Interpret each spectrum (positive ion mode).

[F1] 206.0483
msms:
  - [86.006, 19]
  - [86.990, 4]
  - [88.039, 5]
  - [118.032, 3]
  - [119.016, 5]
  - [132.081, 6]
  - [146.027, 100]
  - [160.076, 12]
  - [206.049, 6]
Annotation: C7H12NO4S+; most likely C7H11NO4S as [M+H]+. No structure assigned. Class: Carboxylic acids and derivatives. It comes off at 4.3 min.
Possible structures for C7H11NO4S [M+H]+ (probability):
- dimethyl 1,3-thiazolidine-2,4-dicarboxylate, COC(=O)C1CSC(C(=O)OC)N1: 32%
- Dacisteine, CC(=O)NC(CSC(C)=O)C(=O)O: 12%
- other: 56%
Peaks:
- 206.049 C7H12NO4S+ (precursor)
- 146.027 C5H8NO2S+ (loss of C2H4O2)
- 119.016 C4H7O2S+ (loss of C3H5NO2)
- 88.039 C3H6NO2+ (loss of C4H6O2S)
- 86.990 C3H3OS+ (loss of C4H9NO3)
- 86.006 C3H4NS+ (loss of C4H8O4)

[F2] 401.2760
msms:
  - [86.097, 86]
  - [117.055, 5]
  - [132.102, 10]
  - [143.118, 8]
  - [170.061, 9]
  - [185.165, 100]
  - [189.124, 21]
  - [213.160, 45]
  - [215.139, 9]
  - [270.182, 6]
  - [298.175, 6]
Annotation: C19H37N4O5+; most likely C19H36N4O5 as [M+H]+. No structure assigned. Class: Polypeptides. It comes off at 4.6 min.
Peaks:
- 270.182 C13H24N3O3+ (loss of C6H13NO2)
- 215.139 C10H19N2O3+ (loss of C9H18N2O2)
- 213.160 C11H21N2O2+ (loss of C8H16N2O3)
- 189.124 C8H17N2O3+
- 185.165 C10H21N2O+
- 170.061 C11H8NO+
- 143.118 C7H15N2O+
- 132.102 C6H14NO2+
- 117.055 C5H9O3+
- 86.097 C5H12N+

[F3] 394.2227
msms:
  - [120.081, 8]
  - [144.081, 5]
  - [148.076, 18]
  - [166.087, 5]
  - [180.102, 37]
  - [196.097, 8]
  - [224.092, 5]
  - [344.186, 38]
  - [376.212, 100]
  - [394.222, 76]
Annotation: C21H32NO6+; most likely C21H31NO6 as [M+H]+. No structure assigned. It comes off at 4.3 min.
Peaks:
- 394.222 C21H32NO6+ (precursor)
- 376.212 C21H30NO5+ (loss of H2O)
- 344.186 C20H26NO4+ (loss of CH6O2)
- 224.092 C11H14NO4+ (loss of C10H18O2)
- 196.097 C10H14NO3+ (loss of C11H18O3)
- 180.102 C10H14NO2+
- 166.087 C9H12NO2+
- 148.076 C9H10NO+
- 144.081 C10H10N+
- 120.081 C8H10N+

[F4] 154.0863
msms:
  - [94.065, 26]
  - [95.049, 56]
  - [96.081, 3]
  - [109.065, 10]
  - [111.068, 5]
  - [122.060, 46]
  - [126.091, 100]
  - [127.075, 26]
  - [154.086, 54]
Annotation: Composition C8H12NO2+; not identified further. It comes off at 4.4 min.
Peaks:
- 154.086 C8H12NO2+ (precursor)
- 127.075 C7H11O2+ (loss of HCN)
- 126.091 C7H12NO+ (loss of CO)
- 122.060 C7H8NO+ (loss of CH4O)
- 109.065 C7H9O+ (loss of CH3NO)
- 95.049 C6H7O+ (loss of C2H5NO)
- 94.065 C6H8N+ (loss of C2H4O2)

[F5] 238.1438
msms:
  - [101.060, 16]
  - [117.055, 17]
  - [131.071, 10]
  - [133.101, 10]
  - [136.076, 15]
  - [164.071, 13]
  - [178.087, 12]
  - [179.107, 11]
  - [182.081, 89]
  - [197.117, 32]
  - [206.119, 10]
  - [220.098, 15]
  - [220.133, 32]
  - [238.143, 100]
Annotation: Composition C13H20NO3+; not identified further. It comes off at 4.3 min.
Peaks:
- 238.143 C13H20NO3+ (precursor)
- 220.133 C13H18NO2+ (loss of H2O)
- 206.119 C12H16NO2+ (loss of CH4O)
- 197.117 C11H17O3+ (loss of C2H3N)
- 182.081 C9H12NO3+ (loss of C4H8)
- 179.107 C11H15O2+ (loss of C2H5NO)
- 178.087 C10H12NO2+ (loss of C3H8O)
- 164.071 C9H10NO2+ (loss of C4H10O)
- 136.076 C8H10NO+ (loss of C5H10O2)
- 133.101 C10H13+ (loss of C3H7NO3)
- 131.071 C6H11O3+ (loss of C7H9N)
- 117.055 C5H9O3+ (loss of C8H11N)
- 101.060 C5H9O2+ (loss of C8H11NO)

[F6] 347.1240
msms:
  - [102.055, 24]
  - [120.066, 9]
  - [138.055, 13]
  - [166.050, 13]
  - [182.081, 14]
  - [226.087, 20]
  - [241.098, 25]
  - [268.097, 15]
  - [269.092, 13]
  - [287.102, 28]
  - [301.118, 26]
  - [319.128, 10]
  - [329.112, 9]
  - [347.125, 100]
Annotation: C17H19N2O6+; most likely C17H18N2O6 as [M+H]+. No structure assigned. It comes off at 4.0 min.
Peaks:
- 347.125 C17H19N2O6+ (precursor)
- 319.128 C16H19N2O5+ (loss of CO)
- 301.118 C16H17N2O4+ (loss of CH2O2)
- 287.102 C15H15N2O4+ (loss of C2H4O2)
- 269.092 C15H13N2O3+ (loss of C2H6O3)
- 268.097 C16H14NO3+ (loss of CH5NO3)
- 241.098 C14H13N2O2+ (loss of C3H6O4)
- 226.087 C14H12NO2+ (loss of C3H7NO4)
- 182.081 C9H12NO3+ (loss of C8H7NO3)
- 166.050 C8H8NO3+ (loss of C9H11NO3)
- 138.055 C7H8NO2+
- 120.066 C4H10NO3+
- 102.055 C4H8NO2+

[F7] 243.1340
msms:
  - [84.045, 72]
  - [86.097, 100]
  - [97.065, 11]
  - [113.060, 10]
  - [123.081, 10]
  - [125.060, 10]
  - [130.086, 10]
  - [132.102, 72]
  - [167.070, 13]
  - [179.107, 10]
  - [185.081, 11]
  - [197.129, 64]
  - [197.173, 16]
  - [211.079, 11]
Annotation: Composition C11H19N2O4+; not identified further. It comes off at 3.7 min.
Peaks:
- 197.129 C10H17N2O2+ (loss of CH2O2)
- 185.081 C9H13O4+ (loss of C2H6N2)
- 167.070 C9H11O3+ (loss of C2H8N2O)
- 132.102 C6H14NO2+ (loss of C5H5NO2)
- 130.086 C6H12NO2+ (loss of C5H7NO2)
- 125.060 C7H9O2+ (loss of C4H10N2O2)
- 123.081 C8H11O+ (loss of C3H8N2O3)
- 113.060 C6H9O2+ (loss of C5H10N2O2)
- 97.065 C6H9O+ (loss of C5H10N2O3)
- 86.097 C5H12N+ (loss of C6H7NO4)
- 84.045 C4H6NO+ (loss of C7H13NO3)

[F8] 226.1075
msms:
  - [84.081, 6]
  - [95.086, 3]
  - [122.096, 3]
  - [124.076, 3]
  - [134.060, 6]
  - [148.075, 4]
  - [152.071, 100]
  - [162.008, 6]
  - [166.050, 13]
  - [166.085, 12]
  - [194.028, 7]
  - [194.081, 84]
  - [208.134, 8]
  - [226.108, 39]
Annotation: C11H16NO4+; most likely C11H15NO4 as [M+H]+. No structure assigned. It comes off at 4.4 min.
Peaks:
- 226.108 C11H16NO4+ (precursor)
- 194.081 C10H12NO3+ (loss of CH4O)
- 166.050 C8H8NO3+ (loss of C3H8O)
- 152.071 C8H10NO2+ (loss of C3H6O2)
- 134.060 C8H8NO+ (loss of C3H8O3)
- 84.081 C5H10N+ (loss of C6H6O4)

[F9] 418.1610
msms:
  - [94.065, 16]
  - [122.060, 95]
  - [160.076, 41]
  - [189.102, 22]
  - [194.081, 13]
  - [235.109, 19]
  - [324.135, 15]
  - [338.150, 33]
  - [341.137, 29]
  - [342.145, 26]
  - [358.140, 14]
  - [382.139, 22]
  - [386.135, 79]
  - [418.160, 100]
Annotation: C20H24N3O7+; most likely C20H23N3O7 as [M+H]+. No structure assigned. It comes off at 4.9 min.
Peaks:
- 418.160 C20H24N3O7+ (precursor)
- 386.135 C19H20N3O6+ (loss of CH4O)
- 382.139 C20H20N3O5+ (loss of 2 H2O)
- 358.140 C18H20N3O5+ (loss of C2H4O2)
- 342.145 C18H20N3O4+ (loss of C2H4O3)
- 341.137 C18H19N3O4+•
- 338.150 C19H20N3O3+ (loss of CH4O4)
- 324.135 C18H18N3O3+ (loss of C2H6O4)
- 235.109 C12H15N2O3+ (loss of C8H9NO4)
- 194.081 C10H12NO3+
- 189.102 C11H13N2O+
- 160.076 C10H10NO+
- 122.060 C7H8NO+
- 94.065 C6H8N+

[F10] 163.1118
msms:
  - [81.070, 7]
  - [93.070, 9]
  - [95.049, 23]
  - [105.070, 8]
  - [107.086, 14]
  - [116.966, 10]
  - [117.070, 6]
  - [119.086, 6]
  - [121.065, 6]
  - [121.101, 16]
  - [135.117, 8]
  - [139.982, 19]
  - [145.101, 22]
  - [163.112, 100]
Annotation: Composition C11H15O+; not identified further. It comes off at 4.2 min.
Peaks:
- 163.112 C11H15O+ (precursor)
- 145.101 C11H13+ (loss of H2O)
- 135.117 C10H15+ (loss of CO)
- 121.101 C9H13+ (loss of C2H2O)
- 121.065 C8H9O+ (loss of C3H6)
- 119.086 C9H11+ (loss of C2H4O)
- 117.070 C9H9+ (loss of C2H6O)
- 107.086 C8H11+ (loss of C3H4O)
- 105.070 C8H9+ (loss of C3H6O)
- 95.049 C6H7O+ (loss of C5H8)
- 93.070 C7H9+ (loss of C4H6O)
- 81.070 C6H9+ (loss of C5H6O)

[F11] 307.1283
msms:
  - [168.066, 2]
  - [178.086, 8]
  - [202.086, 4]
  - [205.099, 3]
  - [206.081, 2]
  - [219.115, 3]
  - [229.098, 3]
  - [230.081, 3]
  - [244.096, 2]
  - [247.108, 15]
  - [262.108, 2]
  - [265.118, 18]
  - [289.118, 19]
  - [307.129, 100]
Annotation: C15H19N2O5+; most likely C15H18N2O5 as [M+H]+. No structure assigned. It comes off at 4.0 min.
Peaks:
- 307.129 C15H19N2O5+ (precursor)
- 289.118 C15H17N2O4+ (loss of H2O)
- 265.118 C13H17N2O4+ (loss of C2H2O)
- 262.108 C14H16NO4+ (loss of CH3NO)
- 247.108 C13H15N2O3+ (loss of C2H4O2)
- 230.081 C13H12NO3+ (loss of C2H7NO2)
- 229.098 C13H13N2O2+ (loss of C2H6O3)
- 206.081 C11H12NO3+ (loss of C4H7NO2)
- 202.086 C12H12NO2+ (loss of C3H7NO3)
- 178.086 C10H12NO2+ (loss of C5H7NO3)
- 168.066 C8H10NO3+ (loss of C7H9NO2)

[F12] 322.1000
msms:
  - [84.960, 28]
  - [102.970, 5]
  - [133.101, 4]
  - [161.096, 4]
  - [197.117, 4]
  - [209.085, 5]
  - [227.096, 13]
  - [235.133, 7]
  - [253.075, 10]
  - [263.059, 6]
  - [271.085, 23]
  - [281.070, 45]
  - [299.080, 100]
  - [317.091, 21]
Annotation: Not annotated. It comes off at 4.5 min.

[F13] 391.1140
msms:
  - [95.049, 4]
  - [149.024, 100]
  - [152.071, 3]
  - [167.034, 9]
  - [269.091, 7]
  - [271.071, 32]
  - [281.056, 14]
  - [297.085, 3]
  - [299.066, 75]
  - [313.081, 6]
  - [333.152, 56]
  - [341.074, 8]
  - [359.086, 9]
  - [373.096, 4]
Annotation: C18H19N2O8+; most likely C18H18N2O8 as [M+H]+. No structure assigned. It comes off at 4.1 min.
Peaks:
- 313.081 C16H13N2O5+ (loss of C2H6O3)
- 299.066 C15H11N2O5+ (loss of C3H8O3)
- 281.056 C15H9N2O4+ (loss of C3H10O4)
- 271.071 C14H11N2O4+ (loss of C4H8O4)
- 167.034 C8H7O4+
- 149.024 C8H5O3+

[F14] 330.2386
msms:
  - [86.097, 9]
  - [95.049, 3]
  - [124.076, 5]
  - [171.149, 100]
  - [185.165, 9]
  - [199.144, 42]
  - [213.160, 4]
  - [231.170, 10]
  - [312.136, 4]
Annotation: C16H32N3O4+; most likely C16H31N3O4 as [M+H]+. No structure assigned. It comes off at 3.8 min.
Possible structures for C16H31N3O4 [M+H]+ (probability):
- Val-Val-Ile, CCC(C)C(NC(=O)C(NC(=O)C(N)C(C)C)C(C)C)C(=O)O: 25%
- Val-Val-Leu, CC(C)CC(NC(=O)C(NC(=O)C(N)C(C)C)C(C)C)C(=O)O: 16%
- other: 59%
Peaks:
- 231.170 C11H23N2O3+ (loss of C5H9NO)
- 213.160 C11H21N2O2+ (loss of C5H11NO2)
- 199.144 C10H19N2O2+ (loss of C6H13NO2)
- 185.165 C10H21N2O+ (loss of C6H11NO3)
- 171.149 C9H19N2O+ (loss of C7H13NO3)
- 124.076 C7H10NO+
- 86.097 C5H12N+

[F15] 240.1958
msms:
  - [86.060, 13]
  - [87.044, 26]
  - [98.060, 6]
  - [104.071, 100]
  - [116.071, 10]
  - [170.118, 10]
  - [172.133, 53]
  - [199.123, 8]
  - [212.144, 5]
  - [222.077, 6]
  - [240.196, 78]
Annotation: C14H26NO2+; most likely C14H25NO2 as [M+H]+. No structure assigned. It comes off at 4.9 min.
Possible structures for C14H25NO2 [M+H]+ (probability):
- CC(C)=CCN(CC=C(C)C)CCCC(=O)O (in silico): 11%
- other: 89%
Peaks:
- 240.196 C14H26NO2+ (precursor)
- 172.133 C9H18NO2+ (loss of C5H8)
- 170.118 C9H16NO2+ (loss of C5H10)
- 116.071 C5H10NO2+ (loss of C9H16)
- 104.071 C4H10NO2+ (loss of C10H16)
- 98.060 C5H8NO+ (loss of C9H18O)
- 87.044 C4H7O2+ (loss of C10H19N)
- 86.060 C4H8NO+ (loss of C10H18O)

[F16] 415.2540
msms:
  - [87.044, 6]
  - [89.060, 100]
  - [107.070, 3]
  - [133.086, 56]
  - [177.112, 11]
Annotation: Composition C18H39O10+; not identified further. It comes off at 3.8 min.
Peaks:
- 177.112 C8H17O4+
- 133.086 C6H13O3+
- 89.060 C4H9O2+
- 87.044 C4H7O2+

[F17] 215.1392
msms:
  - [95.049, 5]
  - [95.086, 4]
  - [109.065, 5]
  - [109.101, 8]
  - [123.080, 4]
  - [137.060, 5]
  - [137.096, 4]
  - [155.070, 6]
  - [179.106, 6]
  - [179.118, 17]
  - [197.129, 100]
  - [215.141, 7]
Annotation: Composition C10H19N2O3+; not identified further. Possibly formed in the source. It comes off at 4.3 min.
Peaks:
- 215.141 C10H19N2O3+ (precursor)
- 197.129 C10H17N2O2+ (loss of H2O)
- 179.118 C10H15N2O+ (loss of 2 H2O)
- 155.070 C8H11O3+ (loss of C2H8N2)
- 137.096 C9H13O+ (loss of CH6N2O2)
- 137.060 C8H9O2+ (loss of C2H10N2O)
- 109.101 C8H13+ (loss of C2H6N2O3)
- 109.065 C7H9O+ (loss of C3H10N2O2)
- 95.049 C6H7O+ (loss of C4H12N2O2)

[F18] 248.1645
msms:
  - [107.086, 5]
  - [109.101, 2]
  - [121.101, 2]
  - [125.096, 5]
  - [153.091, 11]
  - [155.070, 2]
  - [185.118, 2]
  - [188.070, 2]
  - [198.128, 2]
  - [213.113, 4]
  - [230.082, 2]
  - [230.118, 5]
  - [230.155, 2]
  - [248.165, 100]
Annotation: Composition C15H22NO2+; not identified further. It comes off at 4.4 min.
Peaks:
- 248.165 C15H22NO2+ (precursor)
- 230.155 C15H20NO+ (loss of H2O)
- 198.128 C14H16N+ (loss of CH6O2)
- 153.091 C9H13O2+ (loss of C6H9N)
- 125.096 C8H13O+ (loss of C7H9NO)
- 121.101 C9H13+ (loss of C6H9NO2)
- 109.101 C8H13+ (loss of C7H9NO2)
- 107.086 C8H11+ (loss of C7H11NO2)

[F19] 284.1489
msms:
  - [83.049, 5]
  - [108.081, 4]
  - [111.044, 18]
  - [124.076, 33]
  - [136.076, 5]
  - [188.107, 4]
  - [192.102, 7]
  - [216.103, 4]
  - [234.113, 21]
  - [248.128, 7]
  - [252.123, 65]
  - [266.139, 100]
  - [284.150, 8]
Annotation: Tentative composition C14H22NO5+. It comes off at 4.4 min.
Peaks:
- 284.150 C14H22NO5+ (precursor)
- 266.139 C14H20NO4+ (loss of H2O)
- 252.123 C13H18NO4+ (loss of CH4O)
- 248.128 C14H18NO3+ (loss of 2 H2O)
- 234.113 C13H16NO3+ (loss of CH6O2)
- 192.102 C11H14NO2+ (loss of C3H8O3)
- 188.107 C12H14NO+ (loss of C2H8O4)
- 136.076 C8H10NO+ (loss of C6H12O4)
- 124.076 C7H10NO+ (loss of C7H12O4)
- 111.044 C6H7O2+ (loss of C8H15NO3)
- 83.049 C5H7O+

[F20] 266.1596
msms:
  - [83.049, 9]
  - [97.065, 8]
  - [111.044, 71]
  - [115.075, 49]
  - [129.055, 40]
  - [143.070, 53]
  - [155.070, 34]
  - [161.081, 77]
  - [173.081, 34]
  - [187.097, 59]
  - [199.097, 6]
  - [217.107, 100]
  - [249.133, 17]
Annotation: C11H24NO6+; most likely C11H20O6 as [M+NH4]+. No structure assigned. It comes off at 4.8 min.
Possible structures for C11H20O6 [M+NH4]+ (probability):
- 6-O-[2-(2-hydroxyethoxy)ethyl] 1-O-methyl hexanedioate, COC(=O)CCCCC(=O)OCCOCCO (in silico): 15%
- O=C(O)CCCCCC(=O)OCCOCCO (in silico): 3%
- other: 82%
Peaks:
- 249.133 C11H21O6+ (loss of NH3)
- 217.107 C10H17O5+ (loss of CH7NO)
- 199.097 C10H15O4+ (loss of CH9NO2)
- 187.097 C9H15O4+ (loss of C2H9NO2)
- 173.081 C8H13O4+ (loss of C3H11NO2)
- 161.081 C7H13O4+ (loss of C4H11NO2)
- 155.070 C8H11O3+ (loss of C3H13NO3)
- 143.070 C7H11O3+ (loss of C4H13NO3)
- 129.055 C6H9O3+ (loss of C5H15NO3)
- 115.075 C6H11O2+ (loss of C5H13NO4)
- 111.044 C6H7O2+ (loss of C5H17NO4)
- 97.065 C6H9O+ (loss of C5H15NO5)
- 83.049 C5H7O+ (loss of C6H17NO5)

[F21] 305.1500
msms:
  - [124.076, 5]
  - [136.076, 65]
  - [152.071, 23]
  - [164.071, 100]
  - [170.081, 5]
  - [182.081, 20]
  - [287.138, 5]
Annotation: Composition C16H21N2O4+; not identified further. Class: Pyridines and derivatives. It comes off at 4.8 min.
Peaks:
- 182.081 C9H12NO3+ (loss of C7H9NO)
- 170.081 C8H12NO3+ (loss of C8H9NO)
- 164.071 C9H10NO2+ (loss of C7H11NO2)
- 152.071 C8H10NO2+ (loss of C8H11NO2)
- 136.076 C8H10NO+ (loss of C8H11NO3)
- 124.076 C7H10NO+ (loss of C9H11NO3)

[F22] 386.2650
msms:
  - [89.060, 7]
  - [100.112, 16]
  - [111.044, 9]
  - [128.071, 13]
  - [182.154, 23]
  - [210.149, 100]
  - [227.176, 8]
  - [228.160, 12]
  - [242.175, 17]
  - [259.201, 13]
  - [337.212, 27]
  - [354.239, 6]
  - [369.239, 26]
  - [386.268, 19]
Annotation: C19H36N3O5+; most likely C19H35N3O5 as [M+H]+. No structure assigned. It comes off at 4.7 min.
Peaks:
- 386.268 C19H36N3O5+ (precursor)
- 369.239 C19H33N2O5+ (loss of NH3)
- 354.239 C18H32N3O4+ (loss of CH4O)
- 337.212 C18H29N2O4+ (loss of CH7NO)
- 259.201 C13H27N2O3+ (loss of C6H9NO2)
- 242.175 C13H24NO3+ (loss of C6H12N2O2)
- 228.160 C12H22NO3+ (loss of C7H14N2O2)
- 227.176 C12H23N2O2+ (loss of C7H13NO3)
- 210.149 C12H20NO2+ (loss of C7H16N2O3)
- 182.154 C11H20NO+
- 128.071 C6H10NO2+
- 111.044 C6H7O2+
- 100.112 C6H14N+

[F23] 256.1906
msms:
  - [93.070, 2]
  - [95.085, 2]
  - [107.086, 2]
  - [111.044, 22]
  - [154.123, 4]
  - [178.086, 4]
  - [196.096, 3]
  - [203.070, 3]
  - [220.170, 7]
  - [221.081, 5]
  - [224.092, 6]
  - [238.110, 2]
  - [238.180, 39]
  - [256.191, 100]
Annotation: Composition C14H26NO3+; not identified further. It comes off at 4.3 min.
Peaks:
- 256.191 C14H26NO3+ (precursor)
- 238.180 C14H24NO2+ (loss of H2O)
- 220.170 C14H22NO+ (loss of 2 H2O)
- 154.123 C9H16NO+ (loss of C5H10O2)
- 111.044 C6H7O2+ (loss of C8H19NO)
- 107.086 C8H11+ (loss of C6H15NO3)
- 95.085 C7H11+ (loss of C7H15NO3)
- 93.070 C7H9+ (loss of C7H17NO3)

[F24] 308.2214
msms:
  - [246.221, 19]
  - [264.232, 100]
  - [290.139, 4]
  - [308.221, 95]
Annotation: Tentative composition C18H30NO3+. It comes off at 4.3 min.
Peaks:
- 308.221 C18H30NO3+ (precursor)
- 264.232 C17H30NO+ (loss of CO2)
- 246.221 C17H28N+ (loss of CH2O3)

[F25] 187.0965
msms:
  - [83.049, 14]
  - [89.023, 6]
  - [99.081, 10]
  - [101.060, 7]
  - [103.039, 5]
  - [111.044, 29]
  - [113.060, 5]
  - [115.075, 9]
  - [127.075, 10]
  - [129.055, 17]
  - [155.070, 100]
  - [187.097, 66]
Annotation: Composition C9H15O4+; not identified further. It comes off at 4.7 min.
Peaks:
- 187.097 C9H15O4+ (precursor)
- 155.070 C8H11O3+ (loss of CH4O)
- 129.055 C6H9O3+ (loss of C3H6O)
- 127.075 C7H11O2+ (loss of C2H4O2)
- 115.075 C6H11O2+ (loss of C3H4O2)
- 113.060 C6H9O2+ (loss of C3H6O2)
- 111.044 C6H7O2+ (loss of C3H8O2)
- 103.039 C4H7O3+ (loss of C5H8O)
- 101.060 C5H9O2+ (loss of C4H6O2)
- 99.081 C6H11O+ (loss of C3H4O3)
- 89.023 C3H5O3+ (loss of C6H10O)
- 83.049 C5H7O+ (loss of C4H8O3)

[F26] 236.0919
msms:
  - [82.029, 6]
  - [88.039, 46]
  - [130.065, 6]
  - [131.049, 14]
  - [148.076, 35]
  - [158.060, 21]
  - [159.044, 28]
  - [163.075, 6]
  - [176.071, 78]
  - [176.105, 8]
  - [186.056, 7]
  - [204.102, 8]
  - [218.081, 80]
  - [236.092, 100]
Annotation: Composition C12H14NO4+; not identified further. It comes off at 4.8 min.
Peaks:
- 236.092 C12H14NO4+ (precursor)
- 218.081 C12H12NO3+ (loss of H2O)
- 186.056 C11H8NO2+ (loss of CH6O2)
- 176.071 C10H10NO2+ (loss of C2H4O2)
- 163.075 C10H11O2+ (loss of C2H3NO2)
- 159.044 C10H7O2+ (loss of C2H7NO2)
- 158.060 C10H8NO+ (loss of C2H6O3)
- 148.076 C9H10NO+ (loss of C3H4O3)
- 131.049 C9H7O+ (loss of C3H7NO3)
- 130.065 C9H8N+ (loss of C3H6O4)
- 88.039 C3H6NO2+ (loss of C9H8O2)
- 82.029 C4H4NO+ (loss of C8H10O3)

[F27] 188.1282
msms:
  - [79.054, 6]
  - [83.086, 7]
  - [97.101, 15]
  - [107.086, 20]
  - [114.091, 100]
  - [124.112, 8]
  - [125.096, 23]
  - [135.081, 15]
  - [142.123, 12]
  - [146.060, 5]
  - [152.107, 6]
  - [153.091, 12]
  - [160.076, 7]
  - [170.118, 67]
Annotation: Composition C9H18NO3+; not identified further. It comes off at 4.0 min.
Peaks:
- 170.118 C9H16NO2+ (loss of H2O)
- 153.091 C9H13O2+ (loss of H2O + NH3)
- 152.107 C9H14NO+ (loss of 2 H2O)
- 142.123 C8H16NO+ (loss of CH2O2)
- 135.081 C9H11O+ (loss of 2 H2O + NH3)
- 125.096 C8H13O+ (loss of CH5NO2)
- 124.112 C8H14N+ (loss of CH2O2 + H2O)
- 114.091 C6H12NO+ (loss of C3H6O2)
- 107.086 C8H11+ (loss of CH7NO3)
- 97.101 C7H13+ (loss of C2H5NO3)
- 83.086 C6H11+ (loss of C3H7NO3)
- 79.054 C6H7+ (loss of C3H11NO3)

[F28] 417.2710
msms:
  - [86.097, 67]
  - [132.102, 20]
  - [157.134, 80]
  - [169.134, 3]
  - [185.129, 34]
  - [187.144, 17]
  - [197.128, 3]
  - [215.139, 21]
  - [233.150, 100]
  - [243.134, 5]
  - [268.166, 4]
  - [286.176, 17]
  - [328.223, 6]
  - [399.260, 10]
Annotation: C19H37N4O6+; most likely C19H36N4O6 as [M+H]+. No structure assigned. It comes off at 4.4 min.
Peaks:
- 399.260 C19H35N4O5+ (loss of H2O)
- 328.223 C16H30N3O4+ (loss of C3H7NO2)
- 286.176 C13H24N3O4+ (loss of C6H13NO2)
- 243.134 C11H19N2O4+ (loss of C8H18N2O2)
- 233.150 C10H21N2O4+ (loss of C9H16N2O2)
- 215.139 C10H19N2O3+
- 187.144 C9H19N2O2+
- 185.129 C9H17N2O2+
- 157.134 C8H17N2O+
- 132.102 C6H14NO2+
- 86.097 C5H12N+

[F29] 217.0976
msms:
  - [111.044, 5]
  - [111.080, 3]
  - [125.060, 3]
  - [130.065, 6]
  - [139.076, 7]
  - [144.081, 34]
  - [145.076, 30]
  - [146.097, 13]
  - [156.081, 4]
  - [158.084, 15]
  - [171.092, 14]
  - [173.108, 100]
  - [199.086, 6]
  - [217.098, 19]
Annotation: Composition C12H13N2O2+; not identified further. It comes off at 3.6 min.
Peaks:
- 217.098 C12H13N2O2+ (precursor)
- 173.108 C11H13N2+ (loss of CO2)
- 171.092 C11H11N2+ (loss of CH2O2)
- 158.084 C10H10N2+•
- 156.081 C11H10N+ (loss of CH3NO2)
- 146.097 C10H12N+ (loss of C2HNO2)
- 145.076 C9H9N2+ (loss of C3H4O2)
- 144.081 C10H10N+ (loss of C2H3NO2)
- 139.076 C8H11O2+ (loss of C4H2N2)
- 130.065 C9H8N+ (loss of C3H5NO2)
- 111.044 C6H7O2+ (loss of C6H6N2)

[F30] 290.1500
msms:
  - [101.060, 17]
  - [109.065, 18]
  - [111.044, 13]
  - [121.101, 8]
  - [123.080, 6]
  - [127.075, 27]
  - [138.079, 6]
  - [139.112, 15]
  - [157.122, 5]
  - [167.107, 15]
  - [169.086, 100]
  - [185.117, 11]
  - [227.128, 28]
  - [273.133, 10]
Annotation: Tentative composition C15H20N3O3+. It comes off at 3.8 min.
Peaks:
- 185.117 C10H17O3+ (loss of C5H3N3)
- 169.086 C9H13O3+ (loss of C6H7N3)
- 167.107 C10H15O2+ (loss of C5H5N3O)
- 157.122 C9H17O2+ (loss of C6H3N3O)
- 139.112 C9H15O+ (loss of C6H5N3O2)
- 127.075 C7H11O2+ (loss of C8H9N3O)
- 123.080 C8H11O+ (loss of C7H9N3O2)
- 121.101 C9H13+ (loss of C6H7N3O3)
- 111.044 C6H7O2+ (loss of C9H13N3O)
- 109.065 C7H9O+ (loss of C8H11N3O2)
- 101.060 C5H9O2+ (loss of C10H11N3O)

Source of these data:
Organism or sample type: Pseudo-nitzschia hasleana
Acquired on: Q-Exactive
Extract: unfiltered
Material: culture dissolved organic matter
Title: Pseudonitzschia Metabolomes
